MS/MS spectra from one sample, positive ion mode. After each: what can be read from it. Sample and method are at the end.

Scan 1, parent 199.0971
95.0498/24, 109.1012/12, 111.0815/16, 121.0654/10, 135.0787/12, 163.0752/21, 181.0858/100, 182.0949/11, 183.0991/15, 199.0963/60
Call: Composition C10H15O4+; not identified further. (p = 0.97). Retention time: 100 s.
Annotated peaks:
  95.0498 C6H7O+
  109.1012 C8H13+ loss of C2H2O4
  121.0654 C8H9O+ loss of C2H6O3
  163.0752 C10H11O2+ loss of 2 H2O
  181.0858 C10H13O3+ loss of H2O
  199.0963 C10H15O4+ (precursor)
Possible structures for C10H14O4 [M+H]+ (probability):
  Cephalosporolide F, CC1CCC2(CC3OC(=O)CC3O2)O1 (0.04)
  2-(3-carboxy-2-hydroxypropyl)-3-methyl-2-cyclopentenone, CC1=C(CC(O)CC(=O)O)C(=O)CC1 (0.03)
  7-Deoxyloganetic acid, CC1CCC2C(C(=O)O)=COC(O)C12 (0.03)
  something else (0.90)

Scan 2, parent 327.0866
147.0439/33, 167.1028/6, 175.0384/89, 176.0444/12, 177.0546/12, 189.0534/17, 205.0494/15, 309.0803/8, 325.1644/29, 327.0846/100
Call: Composition C18H15O6+; not identified further. (p = 0.99). Retention time: 147 s.
Annotated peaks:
  147.0439 C9H7O2+
  175.0384 C10H7O3+
  177.0546 C10H9O3+
  189.0534 C11H9O3+
  205.0494 C11H9O4+
  327.0846 C18H15O6+ (precursor)

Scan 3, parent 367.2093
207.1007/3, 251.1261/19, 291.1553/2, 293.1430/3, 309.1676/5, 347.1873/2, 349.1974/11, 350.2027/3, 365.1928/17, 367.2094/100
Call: Composition C18H32NaO6+; not identified further. (p = 0.95). Retention time: 190 s.
Annotated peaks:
  251.1261 C12H20NaO4+
  291.1553 C15H24NaO4+ loss of C3H8O2
  309.1676 C15H26NaO5+ loss of C3H6O
  349.1974 C18H30NaO5+ loss of H2O
  367.2094 C18H32NaO6+ (precursor)

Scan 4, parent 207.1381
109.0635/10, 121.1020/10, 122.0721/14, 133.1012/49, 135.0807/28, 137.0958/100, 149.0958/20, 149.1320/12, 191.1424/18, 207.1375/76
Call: Composition C13H19O2+; not identified further. (p = 0.99). Retention time: 205 s.
Annotated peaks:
  122.0721 C8H10O+•
  133.1012 C10H13+ loss of C3H6O2
  135.0807 C9H11O+ loss of C4H8O
  137.0958 C9H13O+ loss of C4H6O
  149.0958 C10H13O+ loss of C3H6O
  149.1320 C11H17+ loss of C2H2O2
  207.1375 C13H19O2+ (precursor)

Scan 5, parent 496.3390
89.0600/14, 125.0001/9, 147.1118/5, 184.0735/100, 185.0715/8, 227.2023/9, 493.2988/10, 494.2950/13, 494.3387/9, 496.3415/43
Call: Composition C24H51NO7P+; not identified further. (p = 0.99). Retention time: 358 s.
Annotated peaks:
  125.0001 C2H6O4P+
  184.0735 C5H15NO4P+
  496.3415 C24H51NO7P+ (precursor)
